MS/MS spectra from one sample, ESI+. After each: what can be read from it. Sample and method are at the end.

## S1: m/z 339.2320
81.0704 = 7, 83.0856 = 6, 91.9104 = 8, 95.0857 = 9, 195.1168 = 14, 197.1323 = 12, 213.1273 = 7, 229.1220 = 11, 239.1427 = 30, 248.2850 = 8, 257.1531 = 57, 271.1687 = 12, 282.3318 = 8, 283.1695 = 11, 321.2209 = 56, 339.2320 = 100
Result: Best ion formula, uncertain: C23H31O2+. Confidence 0.87. RT = 255 s

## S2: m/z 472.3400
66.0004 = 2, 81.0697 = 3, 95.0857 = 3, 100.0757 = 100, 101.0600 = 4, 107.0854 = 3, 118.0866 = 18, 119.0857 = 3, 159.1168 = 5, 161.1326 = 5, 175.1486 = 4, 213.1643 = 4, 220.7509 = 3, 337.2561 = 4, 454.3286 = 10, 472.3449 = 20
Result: The ion is best explained as C29H46NO4+. RT = 256 s

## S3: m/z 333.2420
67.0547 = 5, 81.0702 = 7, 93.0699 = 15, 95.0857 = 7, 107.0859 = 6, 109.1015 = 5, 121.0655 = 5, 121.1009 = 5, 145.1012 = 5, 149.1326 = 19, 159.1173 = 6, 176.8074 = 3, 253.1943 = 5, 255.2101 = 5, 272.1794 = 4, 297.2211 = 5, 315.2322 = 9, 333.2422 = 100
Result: Fragment formulas: 315.2322 C21H31O2+, 149.1326 C11H17+, 93.0699 C7H9+. Ion formula C21H33O3+; adduct and structure open. Likely class: Steroids and steroid derivatives. Confidence 1.00. RT = 259 s

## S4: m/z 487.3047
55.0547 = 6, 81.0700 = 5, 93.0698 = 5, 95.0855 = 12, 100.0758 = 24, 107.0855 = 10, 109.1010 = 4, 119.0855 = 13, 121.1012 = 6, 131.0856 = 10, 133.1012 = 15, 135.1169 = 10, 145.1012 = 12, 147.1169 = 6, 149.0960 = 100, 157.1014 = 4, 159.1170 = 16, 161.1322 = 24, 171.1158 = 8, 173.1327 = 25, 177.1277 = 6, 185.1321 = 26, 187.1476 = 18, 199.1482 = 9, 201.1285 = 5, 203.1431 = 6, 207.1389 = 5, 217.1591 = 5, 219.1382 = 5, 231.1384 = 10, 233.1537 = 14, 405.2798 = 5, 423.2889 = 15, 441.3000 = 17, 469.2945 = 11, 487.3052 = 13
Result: Ion formula C29H43O6+; adduct and structure open. Confidence 1.00. RT = 273 s

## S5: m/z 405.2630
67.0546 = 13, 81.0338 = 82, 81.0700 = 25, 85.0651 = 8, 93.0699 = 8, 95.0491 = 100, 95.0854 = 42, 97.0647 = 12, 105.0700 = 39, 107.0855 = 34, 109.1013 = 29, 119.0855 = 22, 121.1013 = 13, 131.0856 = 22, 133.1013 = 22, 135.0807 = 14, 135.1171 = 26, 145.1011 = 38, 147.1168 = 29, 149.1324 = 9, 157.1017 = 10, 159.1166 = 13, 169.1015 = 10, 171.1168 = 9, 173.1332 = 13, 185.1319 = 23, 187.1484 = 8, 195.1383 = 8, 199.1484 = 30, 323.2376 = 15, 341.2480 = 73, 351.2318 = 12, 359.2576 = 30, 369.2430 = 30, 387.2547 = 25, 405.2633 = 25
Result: Main product ions: 95.0491 C6H7O+, 81.0338 C5H5O+. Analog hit: cholic acid | CC(CCC(=O)O)C1CCC2C3C(O)CC4CC(O)CCC4(C)C3CC(O)C12C | [M+H-H2O]+ | delta +13.9793 | +O -H2. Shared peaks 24, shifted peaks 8. Ion formula C24H37O5+. The scaffold is a hypothesis. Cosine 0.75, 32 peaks. RT = 289 s

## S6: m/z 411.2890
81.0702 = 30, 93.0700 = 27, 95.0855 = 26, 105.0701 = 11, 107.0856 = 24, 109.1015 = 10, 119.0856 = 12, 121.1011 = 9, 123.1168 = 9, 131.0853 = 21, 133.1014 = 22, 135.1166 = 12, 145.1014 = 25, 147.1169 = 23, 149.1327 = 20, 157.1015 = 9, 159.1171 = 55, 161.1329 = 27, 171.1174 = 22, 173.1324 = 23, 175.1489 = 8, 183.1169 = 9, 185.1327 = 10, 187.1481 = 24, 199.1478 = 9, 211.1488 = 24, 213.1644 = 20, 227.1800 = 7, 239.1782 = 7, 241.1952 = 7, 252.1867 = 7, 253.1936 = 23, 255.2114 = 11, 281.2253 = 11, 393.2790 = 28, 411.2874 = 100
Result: Ion formula C27H39O3+; adduct and structure open. Confidence 1.00. RT = 291 s

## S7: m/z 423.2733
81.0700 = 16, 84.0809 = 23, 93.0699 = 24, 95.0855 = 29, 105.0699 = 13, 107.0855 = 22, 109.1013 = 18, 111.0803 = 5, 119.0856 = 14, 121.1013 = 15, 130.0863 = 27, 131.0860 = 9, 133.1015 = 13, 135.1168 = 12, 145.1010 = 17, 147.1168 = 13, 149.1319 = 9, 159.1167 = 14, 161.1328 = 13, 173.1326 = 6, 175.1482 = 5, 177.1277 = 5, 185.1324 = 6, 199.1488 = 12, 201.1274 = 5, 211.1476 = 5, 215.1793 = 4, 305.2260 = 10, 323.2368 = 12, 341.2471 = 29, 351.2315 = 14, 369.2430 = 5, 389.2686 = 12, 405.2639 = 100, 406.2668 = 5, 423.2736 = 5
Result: Assigned ions: 405.2639 C24H37O5+, 341.2471 C23H33O2+, 95.0855 C7H11+, 93.0699 C7H9+. Precursor ion composition C24H39O6+; no structure assigned. RT = 293 s

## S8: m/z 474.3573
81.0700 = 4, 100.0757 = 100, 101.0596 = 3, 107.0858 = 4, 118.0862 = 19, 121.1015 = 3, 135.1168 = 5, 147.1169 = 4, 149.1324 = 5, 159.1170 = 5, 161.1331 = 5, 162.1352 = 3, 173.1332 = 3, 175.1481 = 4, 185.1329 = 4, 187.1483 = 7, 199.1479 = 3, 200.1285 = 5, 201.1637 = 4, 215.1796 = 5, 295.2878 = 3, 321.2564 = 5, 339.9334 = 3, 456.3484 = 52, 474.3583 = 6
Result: Ion formula C29H48NO4+; adduct and structure open. Likely class: Steroids and steroid derivatives. Confidence 1.00. RT = 321 s

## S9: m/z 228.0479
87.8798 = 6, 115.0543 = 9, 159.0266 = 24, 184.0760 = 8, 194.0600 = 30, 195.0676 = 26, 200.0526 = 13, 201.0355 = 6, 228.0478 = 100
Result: Ion formula C13H10NOS+; adduct and structure open. Confidence 1.00. RT = 336 s

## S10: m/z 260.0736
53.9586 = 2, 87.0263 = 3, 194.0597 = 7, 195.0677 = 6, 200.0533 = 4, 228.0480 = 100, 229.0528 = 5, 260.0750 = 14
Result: C14H14NO2S+; most likely C14H13NO2S as [M+H]+. No structure assigned. Confidence 0.94. RT = 337 s

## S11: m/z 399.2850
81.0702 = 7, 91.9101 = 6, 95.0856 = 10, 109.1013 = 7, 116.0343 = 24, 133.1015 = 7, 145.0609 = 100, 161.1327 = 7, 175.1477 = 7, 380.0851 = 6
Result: Ion formula C21H39N2O5+; adduct and structure open. Likely class: Carboxylic acids and derivatives. Confidence 0.92. RT = 359 s

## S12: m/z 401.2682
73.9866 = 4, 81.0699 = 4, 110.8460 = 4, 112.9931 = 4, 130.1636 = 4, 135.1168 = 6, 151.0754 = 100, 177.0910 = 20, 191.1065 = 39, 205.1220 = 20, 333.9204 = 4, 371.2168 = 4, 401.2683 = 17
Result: C25H37O4+; most likely C25H36O4 as [M+H]+. No structure assigned. Likely class: Prenol lipids. Confidence 0.91. RT = 412 s.
Possible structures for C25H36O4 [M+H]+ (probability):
11'-carboxy-gamma-tocotrienol, CC(=CCCC1(C)CCc2cc(O)c(C)c(C)c2O1)CCC=C(C)CCC(=O)O 0.51
CCCOC(=O)C(C)=CCCC(C)=CCCC1(C)CCc2cc(O)cc(C)c2O1 0.08
other 0.41

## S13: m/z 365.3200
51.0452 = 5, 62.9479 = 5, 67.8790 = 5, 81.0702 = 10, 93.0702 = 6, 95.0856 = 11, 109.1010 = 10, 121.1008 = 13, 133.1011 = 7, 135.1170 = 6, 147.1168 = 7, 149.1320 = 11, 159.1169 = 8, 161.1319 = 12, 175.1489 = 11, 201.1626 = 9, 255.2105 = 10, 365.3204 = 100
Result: Fragments: 175.1489 C13H19+, 161.1319 C12H17+, 149.1320 C11H17+, 121.1008 C9H13+. Best ion formula, uncertain: C27H41+. Confidence 0.74. RT = 425 s

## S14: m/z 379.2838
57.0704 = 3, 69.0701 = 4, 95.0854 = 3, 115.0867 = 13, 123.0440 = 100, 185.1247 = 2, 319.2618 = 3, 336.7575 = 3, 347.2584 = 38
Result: Fragment formulas: 347.2584 C22H35O3+, 123.0440 C7H7O2+, 69.0701 C5H9+. C23H39O4+; most likely C23H38O4 as [M+H]+. No structure assigned. Confidence 0.91. RT = 449 s

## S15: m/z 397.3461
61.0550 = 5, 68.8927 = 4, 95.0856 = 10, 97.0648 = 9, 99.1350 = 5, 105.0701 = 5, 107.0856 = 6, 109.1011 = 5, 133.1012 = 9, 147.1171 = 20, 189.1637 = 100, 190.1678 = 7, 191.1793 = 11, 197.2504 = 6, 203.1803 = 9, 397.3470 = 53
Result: Peaks explained: 191.1793 C14H23+, 189.1637 C14H21+, 147.1171 C11H15+, 95.0856 C7H11+. Ion formula C28H45O+; adduct and structure open. Confidence 0.97. RT = 450 s

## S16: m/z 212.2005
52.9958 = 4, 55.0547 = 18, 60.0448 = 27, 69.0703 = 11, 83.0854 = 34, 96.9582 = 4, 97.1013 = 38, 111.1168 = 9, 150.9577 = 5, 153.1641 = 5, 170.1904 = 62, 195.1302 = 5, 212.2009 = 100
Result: Fragment formulas: 170.1904 C11H24N+, 97.1013 C7H13+, 83.0854 C6H11+. Ion formula C13H26NO+; adduct and structure open. Confidence 1.00. RT = 710 s

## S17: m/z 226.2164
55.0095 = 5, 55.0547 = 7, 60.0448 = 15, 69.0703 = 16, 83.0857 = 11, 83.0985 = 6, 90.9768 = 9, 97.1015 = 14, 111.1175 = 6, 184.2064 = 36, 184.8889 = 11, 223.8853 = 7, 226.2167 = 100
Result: Ion formula C14H28NO+; adduct and structure open. Confidence 1.00. RT = 711 s

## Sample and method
Sample origin: Mus musculus
Instrument: Q Exactive
This injection: time: day 62; strain: C57BL/6N; latitude and longitude as deposited: 40.10 N, 107.25 W; setting: normal light:dark cycle; material: feces; social defeat: SHC; treatment: vehicle (borate-buffered saline); method: C18 reverse phase, positive mode, Q Exactive
Data set: ONR Primary - Stool
